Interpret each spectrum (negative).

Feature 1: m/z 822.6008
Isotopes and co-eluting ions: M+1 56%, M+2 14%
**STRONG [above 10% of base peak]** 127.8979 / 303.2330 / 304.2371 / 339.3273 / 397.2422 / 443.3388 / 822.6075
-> Likely formula C47H86NO8P ([M-H]-, ion C47H85NO8P-). Observed at 17.3 min. Energy setting: 30.
Peaks:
303.2330 = C20H31O2-
339.3273 = C22H43O2-
397.2422 = C28H31NO-•
822.6075 = C47H85NO8P- precursor

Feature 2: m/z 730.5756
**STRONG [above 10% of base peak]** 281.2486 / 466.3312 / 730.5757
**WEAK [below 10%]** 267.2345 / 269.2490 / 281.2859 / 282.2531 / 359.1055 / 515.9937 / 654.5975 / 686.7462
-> Likely formula C41H82NO7P ([M-H]-, ion C41H81NO7P-). Observed at 17.3 min. Energy setting: 30.
Peaks:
269.2490 = C17H33O2-
281.2486 = C18H33O2-
281.2859 = C19H37O-
466.3312 = C23H49NO6P-
730.5757 = C41H81NO7P- precursor

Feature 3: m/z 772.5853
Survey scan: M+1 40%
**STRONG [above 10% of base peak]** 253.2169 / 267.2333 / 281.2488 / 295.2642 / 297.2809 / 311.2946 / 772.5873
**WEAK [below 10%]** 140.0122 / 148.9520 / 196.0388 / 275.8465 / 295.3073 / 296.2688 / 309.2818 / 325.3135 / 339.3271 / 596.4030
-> phosphatidylethanolamine; PE 38:1; C43H84NO8P; [M-H]-. Observed at 17.3 min. Energy setting: 30.
Peaks:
140.0122 = C2H7NO4P-
253.2169 = C16H29O2-
267.2333 = C17H31O2-
281.2488 = C18H33O2-
295.2642 = C19H35O2-
297.2809 = C19H37O2-
311.2946 = C20H39O2-
339.3271 = C22H43O2-
772.5873 = C43H83NO8P- precursor

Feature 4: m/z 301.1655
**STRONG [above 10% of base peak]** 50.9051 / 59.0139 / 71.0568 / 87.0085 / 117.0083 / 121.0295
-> The ion is C15H25O6-. Observed at 17.3 min. Energy setting: 30.
Peaks:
59.0139 = C2H3O2-
87.0085 = C3H3O3-
121.0295 = C7H5O2- (loss of C8H20O4)

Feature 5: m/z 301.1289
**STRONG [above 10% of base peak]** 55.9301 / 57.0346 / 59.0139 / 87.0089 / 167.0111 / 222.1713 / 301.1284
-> The ion is C14H21O7-. Observed at 17.3 min. Energy setting: 30.
Peaks:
57.0346 = C3H5O-
59.0139 = C2H3O2-
87.0089 = C3H3O3-
301.1284 = C14H21O7- precursor

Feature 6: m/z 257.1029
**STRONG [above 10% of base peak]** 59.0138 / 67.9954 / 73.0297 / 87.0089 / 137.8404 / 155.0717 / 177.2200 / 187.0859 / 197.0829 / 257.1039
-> The ion is C12H17O6-. Observed at 17.3 min. Energy setting: 30.
Peaks:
59.0138 = C2H3O2- (loss of C10H14O4)
73.0297 = C3H5O2- (loss of C9H12O4)
87.0089 = C3H3O3- (loss of C9H14O3)
155.0717 = C8H11O3- (loss of C4H6O3)
197.0829 = C10H13O4- (loss of C2H4O2)
257.1039 = C12H17O6- precursor

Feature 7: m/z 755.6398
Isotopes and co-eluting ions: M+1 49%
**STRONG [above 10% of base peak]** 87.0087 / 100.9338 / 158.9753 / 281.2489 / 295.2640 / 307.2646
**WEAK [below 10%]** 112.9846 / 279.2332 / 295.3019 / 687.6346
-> Level 4: C45H87O8-. Observed at 17.3 min. Energy setting: 30.
Peaks:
87.0087 = C3H3O3-
279.2332 = C18H31O2-
281.2489 = C18H33O2-
295.2640 = C19H35O2-
307.2646 = C20H35O2-

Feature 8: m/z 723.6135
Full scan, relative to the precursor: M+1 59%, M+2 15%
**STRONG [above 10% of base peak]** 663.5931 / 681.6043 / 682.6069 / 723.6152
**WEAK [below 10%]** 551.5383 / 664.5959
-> The ion is C44H83O7-. Observed at 17.3 min. Energy setting: 30.
Peaks:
663.5931 = C42H79O5- (loss of C2H4O2)
681.6043 = C42H81O6- (loss of C2H2O)
723.6152 = C44H83O7- precursor

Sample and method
Organism: Caenorhabditis elegans
Mass spectrometer: Thermo Orbitrap ID-X Tribrid
Study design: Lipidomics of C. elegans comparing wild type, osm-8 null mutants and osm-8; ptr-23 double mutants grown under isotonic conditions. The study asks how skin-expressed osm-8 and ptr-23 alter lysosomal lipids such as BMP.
Sample: method: negative mode lipidomics, C18; time: day 1 adult; material: whole worms (day 1 adults); genotype: osm-8(dr170) mutant; medium: NGM plates with OP50, 51 mM NaCl
Title: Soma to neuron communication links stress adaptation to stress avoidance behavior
